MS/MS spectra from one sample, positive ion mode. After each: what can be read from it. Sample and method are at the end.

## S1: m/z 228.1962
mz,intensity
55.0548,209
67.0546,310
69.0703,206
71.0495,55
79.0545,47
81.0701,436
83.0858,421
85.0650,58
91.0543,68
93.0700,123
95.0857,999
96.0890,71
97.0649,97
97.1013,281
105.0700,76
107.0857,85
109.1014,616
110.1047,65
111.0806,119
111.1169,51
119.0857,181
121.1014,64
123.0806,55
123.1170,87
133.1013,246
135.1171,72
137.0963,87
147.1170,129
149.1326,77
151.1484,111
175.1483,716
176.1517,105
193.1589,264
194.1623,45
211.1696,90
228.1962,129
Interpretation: Ion formula C13H26NO2+; adduct and structure open. Estimated probability 1.00. Elutes at 241 s.
Peak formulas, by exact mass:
- m/z 55.0548 C4H7+
- m/z 67.0546 C5H7+
- m/z 69.0703 C5H9+
- m/z 71.0495 C4H7O+
- m/z 79.0545 C6H7+
- m/z 81.0701 C6H9+
- m/z 83.0858 C6H11+
- m/z 85.0650 C5H9O+
- m/z 91.0543 C7H7+
- m/z 93.0700 C7H9+
- m/z 95.0857 C7H11+
- m/z 97.0649 C6H9O+
- m/z 97.1013 C7H13+
- m/z 105.0700 C8H9+
- m/z 107.0857 C8H11+
- m/z 109.1014 C8H13+
- m/z 111.0806 C7H11O+
- m/z 111.1169 C8H15+
- m/z 119.0857 C9H11+
- m/z 121.1014 C9H13+
- m/z 123.0806 C8H11O+
- m/z 123.1170 C9H15+
- m/z 133.1013 C10H13+ (loss of C3H13NO2)
- m/z 135.1171 C10H15+ (loss of C3H11NO2)
- m/z 147.1170 C11H15+ (loss of C2H11NO2)
- m/z 149.1326 C11H17+ (loss of C2H9NO2)
- m/z 151.1484 C11H19+ (loss of C2H7NO2)
- m/z 175.1483 C13H19+ (loss of 2 H2O + NH3)
- m/z 193.1589 C13H21O+ (loss of H2O + NH3)
- m/z 211.1696 C13H23O2+ (loss of NH3)
- m/z 228.1962 C13H26NO2+ (precursor)

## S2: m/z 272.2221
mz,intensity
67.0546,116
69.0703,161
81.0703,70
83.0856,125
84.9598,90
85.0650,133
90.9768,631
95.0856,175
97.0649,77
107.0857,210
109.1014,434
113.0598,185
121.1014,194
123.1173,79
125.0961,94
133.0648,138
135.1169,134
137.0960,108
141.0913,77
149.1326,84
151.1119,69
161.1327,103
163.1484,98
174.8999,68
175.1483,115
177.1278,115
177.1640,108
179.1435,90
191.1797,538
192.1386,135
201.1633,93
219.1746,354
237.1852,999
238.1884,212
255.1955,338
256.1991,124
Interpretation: C15H30NO3+; most likely C15H26O3 as [M+NH4]+. No structure assigned. Estimated probability 0.97. Elutes at 265 s.
Peak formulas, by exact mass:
- m/z 67.0546 C5H7+
- m/z 69.0703 C5H9+
- m/z 81.0703 C6H9+
- m/z 83.0856 C6H11+
- m/z 85.0650 C5H9O+
- m/z 95.0856 C7H11+
- m/z 97.0649 C6H9O+
- m/z 107.0857 C8H11+
- m/z 109.1014 C8H13+
- m/z 113.0598 C6H9O2+
- m/z 121.1014 C9H13+
- m/z 123.1173 C9H15+
- m/z 125.0961 C8H13O+
- m/z 133.0648 C9H9O+
- m/z 135.1169 C10H15+
- m/z 137.0960 C9H13O+
- m/z 141.0913 C8H13O2+
- m/z 149.1326 C11H17+
- m/z 161.1327 C12H17+
- m/z 163.1484 C12H19+
- m/z 175.1483 C13H19+ (loss of C2H11NO3)
- m/z 177.1278 C12H17O+ (loss of C3H13NO2)
- m/z 177.1640 C13H21+ (loss of C2H9NO3)
- m/z 179.1435 C12H19O+ (loss of C3H11NO2)
- m/z 191.1797 C14H23+ (loss of CH7NO3)
- m/z 192.1386 C12H18NO+ (loss of C3H12O2)
- m/z 201.1633 C15H21+ (loss of H9NO3)
- m/z 219.1746 C15H23O+ (loss of 2 H2O + NH3)
- m/z 237.1852 C15H25O2+ (loss of H2O + NH3)
- m/z 255.1955 C15H27O3+ (loss of NH3)

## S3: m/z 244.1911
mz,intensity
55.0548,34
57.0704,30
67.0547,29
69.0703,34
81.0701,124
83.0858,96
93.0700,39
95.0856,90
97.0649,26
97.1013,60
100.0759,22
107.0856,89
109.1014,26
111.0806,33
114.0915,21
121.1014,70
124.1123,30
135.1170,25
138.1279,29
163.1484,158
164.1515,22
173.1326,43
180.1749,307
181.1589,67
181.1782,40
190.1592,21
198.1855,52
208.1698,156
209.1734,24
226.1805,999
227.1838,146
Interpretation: C13H26NO3+; most likely C13H25NO3 as [M+H]+. No structure assigned. Estimated probability 0.98. Elutes at 218 s.
Possible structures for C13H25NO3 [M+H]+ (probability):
- 13-amino-13-oxotridecanoic acid, NC(=O)CCCCCCCCCCCC(=O)O (in silico), p=0.21
- none of these, p=0.79
Peak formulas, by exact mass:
- m/z 81.0701 C6H9+
- m/z 83.0858 C6H11+
- m/z 95.0856 C7H11+
- m/z 97.1013 C7H13+
- m/z 107.0856 C8H11+
- m/z 121.1014 C9H13+
- m/z 163.1484 C12H19+ (loss of CH7NO3)
- m/z 173.1326 C13H17+ (loss of H9NO3)
- m/z 180.1749 C12H22N+ (loss of CH2O2 + H2O)
- m/z 181.1589 C12H21O+ (loss of CH5NO2)
- m/z 198.1855 C12H24NO+ (loss of CH2O2)
- m/z 208.1698 C13H22NO+ (loss of 2 H2O)
- m/z 226.1805 C13H24NO2+ (loss of H2O)

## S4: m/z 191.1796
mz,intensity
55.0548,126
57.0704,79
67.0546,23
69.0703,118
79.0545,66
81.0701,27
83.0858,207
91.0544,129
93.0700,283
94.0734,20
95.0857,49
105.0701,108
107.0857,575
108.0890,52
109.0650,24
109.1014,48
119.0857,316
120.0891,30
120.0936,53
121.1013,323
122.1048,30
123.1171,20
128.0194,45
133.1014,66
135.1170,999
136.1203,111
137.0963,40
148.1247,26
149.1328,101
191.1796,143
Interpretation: Ion formula C14H23+; adduct and structure open. May be an in-source fragment. Estimated probability 1.00. Elutes at 277 s.
Peak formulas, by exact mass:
- m/z 55.0548 C4H7+
- m/z 57.0704 C4H9+
- m/z 69.0703 C5H9+
- m/z 79.0545 C6H7+
- m/z 83.0858 C6H11+
- m/z 91.0544 C7H7+
- m/z 93.0700 C7H9+ (loss of C7H14)
- m/z 95.0857 C7H11+ (loss of C7H12)
- m/z 105.0701 C8H9+ (loss of C6H14)
- m/z 107.0857 C8H11+ (loss of C6H12)
- m/z 109.1014 C8H13+ (loss of C6H10)
- m/z 119.0857 C9H11+ (loss of C5H12)
- m/z 121.1013 C9H13+ (loss of C5H10)
- m/z 133.1014 C10H13+ (loss of C4H10)
- m/z 135.1170 C10H15+ (loss of C4H8)
- m/z 149.1328 C11H17+ (loss of C3H6)
- m/z 191.1796 C14H23+ (precursor)

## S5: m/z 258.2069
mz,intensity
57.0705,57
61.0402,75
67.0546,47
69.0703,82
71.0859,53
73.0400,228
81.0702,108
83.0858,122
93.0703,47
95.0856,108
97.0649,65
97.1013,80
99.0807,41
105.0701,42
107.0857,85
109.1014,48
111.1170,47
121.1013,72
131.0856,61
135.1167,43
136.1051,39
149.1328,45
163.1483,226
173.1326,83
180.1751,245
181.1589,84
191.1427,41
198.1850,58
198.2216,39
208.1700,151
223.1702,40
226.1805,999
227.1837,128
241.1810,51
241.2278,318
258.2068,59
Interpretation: C14H28NO3+; most likely C14H27NO3 as [M+H]+. No structure assigned. Estimated probability 0.92. Elutes at 258 s.
Peak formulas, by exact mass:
- m/z 57.0705 C4H9+
- m/z 67.0546 C5H7+
- m/z 69.0703 C5H9+
- m/z 71.0859 C5H11+
- m/z 81.0702 C6H9+
- m/z 83.0858 C6H11+
- m/z 93.0703 C7H9+
- m/z 95.0856 C7H11+
- m/z 97.0649 C6H9O+
- m/z 97.1013 C7H13+
- m/z 99.0807 C6H11O+
- m/z 105.0701 C8H9+
- m/z 107.0857 C8H11+
- m/z 109.1014 C8H13+
- m/z 111.1170 C8H15+
- m/z 121.1013 C9H13+
- m/z 131.0856 C10H11+
- m/z 135.1167 C10H15+
- m/z 149.1328 C11H17+
- m/z 163.1483 C12H19+ (loss of C2H9NO3)
- m/z 173.1326 C13H17+ (loss of CH11NO3)
- m/z 180.1751 C12H22N+ (loss of C2H6O3)
- m/z 181.1589 C12H21O+ (loss of C2H7NO2)
- m/z 191.1427 C13H19O+ (loss of CH9NO2)
- m/z 198.1850 C12H24NO+ (loss of C2H4O2)
- m/z 208.1700 C13H22NO+ (loss of CH6O2)
- m/z 226.1805 C13H24NO2+ (loss of CH4O)
- m/z 241.1810 C14H25O3+ (loss of NH3)
- m/z 258.2068 C14H28NO3+ (precursor)

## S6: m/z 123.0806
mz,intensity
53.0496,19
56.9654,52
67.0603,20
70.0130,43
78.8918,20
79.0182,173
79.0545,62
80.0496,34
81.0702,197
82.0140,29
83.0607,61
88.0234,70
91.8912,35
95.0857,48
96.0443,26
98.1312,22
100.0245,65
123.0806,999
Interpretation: C8H11O+; most likely C8H10O as [M+H]+. No structure assigned. Estimated probability 0.93. Elutes at 219 s.
Peak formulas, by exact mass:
- m/z 79.0182 C5H3O+ (loss of C3H8)
- m/z 79.0545 C6H7+ (loss of C2H4O)
- m/z 81.0702 C6H9+ (loss of C2H2O)
- m/z 95.0857 C7H11+ (loss of CO)
- m/z 123.0806 C8H11O+ (precursor)

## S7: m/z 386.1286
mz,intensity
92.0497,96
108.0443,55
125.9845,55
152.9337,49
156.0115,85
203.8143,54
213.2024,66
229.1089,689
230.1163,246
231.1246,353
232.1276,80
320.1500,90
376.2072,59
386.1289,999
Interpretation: C18H20N5O3S+; most likely C18H19N5O3S as [M+H]+. No structure assigned. Estimated probability 0.96. Elutes at 263 s.
Possible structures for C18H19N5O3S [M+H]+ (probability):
- Nc1ccc(S(=O)(=O)Nc2nc3ccccc3nc2N2CCOCC2)cc1, p=0.11
- none of these, p=0.89
Peak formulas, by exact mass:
- m/z 92.0497 C6H6N+
- m/z 108.0443 C6H6NO+
- m/z 156.0115 C6H6NO2S+
- m/z 229.1089 C12H13N4O+
- m/z 230.1163 C12H14N4O+•
- m/z 231.1246 C12H15N4O+
- m/z 386.1289 C18H20N5O3S+ (precursor)

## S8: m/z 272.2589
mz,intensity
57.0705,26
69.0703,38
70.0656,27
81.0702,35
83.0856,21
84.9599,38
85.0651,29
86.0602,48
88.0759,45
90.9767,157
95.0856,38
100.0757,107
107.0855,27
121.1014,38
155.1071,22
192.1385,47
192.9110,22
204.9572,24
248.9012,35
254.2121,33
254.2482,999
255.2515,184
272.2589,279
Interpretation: C16H34NO2+; most likely C16H33NO2 as [M+H]+. No structure assigned. Estimated probability 0.77. Elutes at 253 s.
Possible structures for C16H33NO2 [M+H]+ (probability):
- CCCCCCCCCCCCN1CCOC(O)C1 (in silico), p=0.11
- none of these, p=0.89
Peak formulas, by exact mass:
- m/z 86.0602 C4H8NO+
- m/z 88.0759 C4H10NO+
- m/z 100.0757 C5H10NO+
- m/z 254.2482 C16H32NO+ (loss of H2O)
- m/z 272.2589 C16H34NO2+ (precursor)

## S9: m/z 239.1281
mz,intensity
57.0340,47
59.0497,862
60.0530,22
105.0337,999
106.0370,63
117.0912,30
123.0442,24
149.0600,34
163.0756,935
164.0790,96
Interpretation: C13H19O4+; most likely C13H18O4 as [M+H]+. No structure assigned. Estimated probability 0.98. Elutes at 225 s.
Possible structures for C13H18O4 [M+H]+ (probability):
- 2-[2-(2-methoxyethoxy)ethoxy]-1-phenylethanone, COCCOCCOCC(=O)c1ccccc1, p=0.14
- 1-(2-hydroxypropoxy)propan-2-yl benzoate, CC(O)COCC(C)OC(=O)c1ccccc1, p=0.09
- none of these, p=0.77
Peak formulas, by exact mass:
- m/z 57.0340 C3H5O+
- m/z 59.0497 C3H7O+
- m/z 105.0337 C7H5O+
- m/z 163.0756 C10H11O2+ (loss of C3H8O2)

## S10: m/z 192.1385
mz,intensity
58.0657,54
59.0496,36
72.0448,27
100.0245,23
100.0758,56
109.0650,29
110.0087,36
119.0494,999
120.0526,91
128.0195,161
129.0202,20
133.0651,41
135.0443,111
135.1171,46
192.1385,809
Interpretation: Ion formula C12H18NO+; adduct and structure open. Likely class: Benzene and substituted derivatives. Estimated probability 1.00. Elutes at 229 s.
Peak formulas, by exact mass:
- m/z 58.0657 C3H8N+
- m/z 100.0758 C5H10NO+ (loss of C7H8)
- m/z 119.0494 C8H7O+ (loss of C4H11N)
- m/z 133.0651 C9H9O+ (loss of C3H9N)
- m/z 135.1171 C10H15+ (loss of C2H3NO)
- m/z 192.1385 C12H18NO+ (precursor)

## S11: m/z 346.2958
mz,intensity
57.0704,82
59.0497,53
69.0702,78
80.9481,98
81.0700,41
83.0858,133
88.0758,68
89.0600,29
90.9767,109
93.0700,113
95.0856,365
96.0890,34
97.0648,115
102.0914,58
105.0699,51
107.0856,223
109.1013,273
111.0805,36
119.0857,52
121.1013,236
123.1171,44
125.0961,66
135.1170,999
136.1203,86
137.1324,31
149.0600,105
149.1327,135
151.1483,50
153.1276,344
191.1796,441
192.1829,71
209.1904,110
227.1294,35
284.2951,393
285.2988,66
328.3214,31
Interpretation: Ion formula C19H40NO4+; adduct and structure open. Estimated probability 0.98. Elutes at 278 s.
Peak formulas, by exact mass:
- m/z 57.0704 C4H9+
- m/z 59.0497 C3H7O+
- m/z 69.0702 C5H9+
- m/z 81.0700 C6H9+
- m/z 83.0858 C6H11+
- m/z 93.0700 C7H9+
- m/z 95.0856 C7H11+
- m/z 97.0648 C6H9O+
- m/z 105.0699 C8H9+
- m/z 107.0856 C8H11+
- m/z 109.1013 C8H13+
- m/z 119.0857 C9H11+
- m/z 121.1013 C9H13+
- m/z 123.1171 C9H15+
- m/z 125.0961 C8H13O+
- m/z 135.1170 C10H15+
- m/z 149.1327 C11H17+
- m/z 151.1483 C11H19+
- m/z 153.1276 C10H17O+
- m/z 284.2951 C18H38NO+ (loss of CH2O3)

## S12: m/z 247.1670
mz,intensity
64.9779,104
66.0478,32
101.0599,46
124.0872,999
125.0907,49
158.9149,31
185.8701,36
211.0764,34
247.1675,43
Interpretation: Ion formula C12H19N6+; adduct and structure open. Estimated probability 0.92. Elutes at 248 s.
Peak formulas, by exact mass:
- m/z 124.0872 C6H10N3+
- m/z 247.1675 C12H19N6+ (precursor)

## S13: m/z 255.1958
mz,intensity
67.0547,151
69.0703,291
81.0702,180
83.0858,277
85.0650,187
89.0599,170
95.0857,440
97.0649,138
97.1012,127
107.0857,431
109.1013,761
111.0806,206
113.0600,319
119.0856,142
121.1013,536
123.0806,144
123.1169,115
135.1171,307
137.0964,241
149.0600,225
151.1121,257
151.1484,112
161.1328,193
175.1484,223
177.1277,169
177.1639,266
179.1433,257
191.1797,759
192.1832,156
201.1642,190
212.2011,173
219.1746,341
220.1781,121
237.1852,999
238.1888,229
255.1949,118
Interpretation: Ion formula C15H27O3+; adduct and structure open. Estimated probability 1.00. Elutes at 264 s.
Peak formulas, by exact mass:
- m/z 67.0547 C5H7+
- m/z 69.0703 C5H9+
- m/z 81.0702 C6H9+
- m/z 83.0858 C6H11+
- m/z 85.0650 C5H9O+
- m/z 95.0857 C7H11+
- m/z 97.0649 C6H9O+
- m/z 97.1012 C7H13+
- m/z 107.0857 C8H11+
- m/z 109.1013 C8H13+
- m/z 111.0806 C7H11O+
- m/z 113.0600 C6H9O2+
- m/z 119.0856 C9H11+
- m/z 121.1013 C9H13+
- m/z 123.0806 C8H11O+
- m/z 123.1169 C9H15+
- m/z 135.1171 C10H15+
- m/z 137.0964 C9H13O+
- m/z 151.1121 C10H15O+
- m/z 151.1484 C11H19+
- m/z 161.1328 C12H17+ (loss of C3H10O3)
- m/z 175.1484 C13H19+ (loss of C2H8O3)
- m/z 177.1277 C12H17O+ (loss of C3H10O2)
- m/z 177.1639 C13H21+ (loss of C2H6O3)
- m/z 179.1433 C12H19O+ (loss of C3H8O2)
- m/z 191.1797 C14H23+ (loss of CH2O2 + H2O)
- m/z 201.1642 C15H21+ (loss of 3 H2O)
- m/z 219.1746 C15H23O+ (loss of 2 H2O)
- m/z 237.1852 C15H25O2+ (loss of H2O)
- m/z 255.1949 C15H27O3+ (precursor)

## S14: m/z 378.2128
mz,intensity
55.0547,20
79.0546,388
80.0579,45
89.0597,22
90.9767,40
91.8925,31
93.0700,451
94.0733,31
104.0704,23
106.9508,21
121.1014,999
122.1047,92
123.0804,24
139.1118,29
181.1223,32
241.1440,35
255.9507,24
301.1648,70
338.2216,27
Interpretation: C17H32NO8+; most likely C17H28O8 as [M+NH4]+. No structure assigned. Estimated probability 0.97. Elutes at 251 s.
Possible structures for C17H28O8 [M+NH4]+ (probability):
- 4,6,8-triacetyloxynonan-2-yl acetate, CC(=O)OC(C)CC(CC(CC(C)OC(C)=O)OC(C)=O)OC(C)=O, p=0.21
- [5-acetyloxy-3,3-bis(2-acetyloxyethyl)pentyl] acetate, CC(=O)OCCC(CCOC(C)=O)(CCOC(C)=O)CCOC(C)=O, p=0.14
- [(2R,3R,4R,5S)-3,4,5-triacetyloxynonan-2-yl] acetate, CCCCC(OC(C)=O)C(OC(C)=O)C(OC(C)=O)C(C)OC(C)=O, p=0.06
- none of these, p=0.59
Peak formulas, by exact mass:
- m/z 79.0546 C6H7+
- m/z 93.0700 C7H9+
- m/z 121.1014 C9H13+
- m/z 301.1648 C15H25O6+ (loss of C2H7NO2)

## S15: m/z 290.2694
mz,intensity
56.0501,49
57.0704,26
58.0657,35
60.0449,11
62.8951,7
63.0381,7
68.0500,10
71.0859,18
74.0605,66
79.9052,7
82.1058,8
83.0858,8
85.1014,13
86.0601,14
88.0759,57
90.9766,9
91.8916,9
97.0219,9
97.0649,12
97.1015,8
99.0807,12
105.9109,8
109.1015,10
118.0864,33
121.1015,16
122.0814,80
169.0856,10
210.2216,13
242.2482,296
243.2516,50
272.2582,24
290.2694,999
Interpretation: Ion formula C16H36NO3+; adduct and structure open. Estimated probability 0.99. Elutes at 250 s.
Peak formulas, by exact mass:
- m/z 56.0501 C3H6N+
- m/z 57.0704 C4H9+
- m/z 58.0657 C3H8N+
- m/z 71.0859 C5H11+
- m/z 74.0605 C3H8NO+
- m/z 85.1014 C6H13+
- m/z 86.0601 C4H8NO+
- m/z 88.0759 C4H10NO+
- m/z 118.0864 C5H12NO2+
- m/z 121.1015 C9H13+
- m/z 122.0814 C4H12NO3+
- m/z 210.2216 C14H28N+ (loss of C2H8O3)
- m/z 242.2482 C15H32NO+ (loss of CH4O2)
- m/z 272.2582 C16H34NO2+ (loss of H2O)
- m/z 290.2694 C16H36NO3+ (precursor)

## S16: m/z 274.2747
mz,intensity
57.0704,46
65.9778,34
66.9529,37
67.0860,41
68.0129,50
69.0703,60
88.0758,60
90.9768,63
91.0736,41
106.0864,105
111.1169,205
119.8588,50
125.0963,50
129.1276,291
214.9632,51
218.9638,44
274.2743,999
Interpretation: Ion formula C16H36NO2+; adduct and structure open. Estimated probability 0.99. Elutes at 267 s.
Peak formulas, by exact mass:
- m/z 57.0704 C4H9+
- m/z 69.0703 C5H9+
- m/z 111.1169 C8H15+
- m/z 125.0963 C8H13O+
- m/z 129.1276 C8H17O+
- m/z 274.2743 C16H36NO2+ (precursor)

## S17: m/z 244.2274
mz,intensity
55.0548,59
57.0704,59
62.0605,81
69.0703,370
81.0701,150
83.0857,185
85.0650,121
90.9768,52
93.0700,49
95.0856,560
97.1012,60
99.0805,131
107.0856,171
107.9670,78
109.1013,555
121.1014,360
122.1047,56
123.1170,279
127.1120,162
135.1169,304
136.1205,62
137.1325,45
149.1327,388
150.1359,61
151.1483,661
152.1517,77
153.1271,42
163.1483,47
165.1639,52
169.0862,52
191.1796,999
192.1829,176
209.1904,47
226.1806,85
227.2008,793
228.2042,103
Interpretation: Ion formula C14H30NO2+; adduct and structure open. Estimated probability 1.00. Elutes at 282 s.
Peak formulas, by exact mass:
- m/z 55.0548 C4H7+
- m/z 57.0704 C4H9+
- m/z 69.0703 C5H9+
- m/z 81.0701 C6H9+
- m/z 83.0857 C6H11+
- m/z 85.0650 C5H9O+
- m/z 93.0700 C7H9+
- m/z 95.0856 C7H11+
- m/z 97.1012 C7H13+
- m/z 99.0805 C6H11O+
- m/z 107.0856 C8H11+
- m/z 109.1013 C8H13+
- m/z 121.1014 C9H13+
- m/z 123.1170 C9H15+
- m/z 127.1120 C8H15O+
- m/z 149.1327 C11H17+ (loss of C3H13NO2)
- m/z 151.1483 C11H19+ (loss of C3H11NO2)
- m/z 163.1483 C12H19+ (loss of C2H11NO2)
- m/z 165.1639 C12H21+ (loss of C2H9NO2)
- m/z 191.1796 C14H23+ (loss of 2 H2O + NH3)
- m/z 209.1904 C14H25O+ (loss of H2O + NH3)
- m/z 227.2008 C14H27O2+ (loss of NH3)

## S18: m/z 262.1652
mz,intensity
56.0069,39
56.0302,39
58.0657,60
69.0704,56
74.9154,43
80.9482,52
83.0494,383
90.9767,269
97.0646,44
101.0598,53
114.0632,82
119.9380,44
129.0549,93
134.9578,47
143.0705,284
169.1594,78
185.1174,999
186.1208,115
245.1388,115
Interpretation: Best ion formula, uncertain: C12H24NO5+. Estimated probability 0.51. Elutes at 247 s.
Peak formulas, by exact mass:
- m/z 58.0657 C3H8N+
- m/z 69.0704 C5H9+
- m/z 83.0494 C5H7O+
- m/z 97.0646 C6H9O+
- m/z 101.0598 C5H9O2+
- m/z 129.0549 C6H9O3+
- m/z 143.0705 C7H11O3+
- m/z 169.1594 C11H21O+ (loss of CH3NO4)
- m/z 185.1174 C10H17O3+ (loss of C2H7NO2)
- m/z 245.1388 C12H21O5+ (loss of NH3)

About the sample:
Instrument: Q Exactive
Method: C18 positive mode DDA Q Exactive
Run type: blank
Study: Maternal Infant Mouse Antibiotics
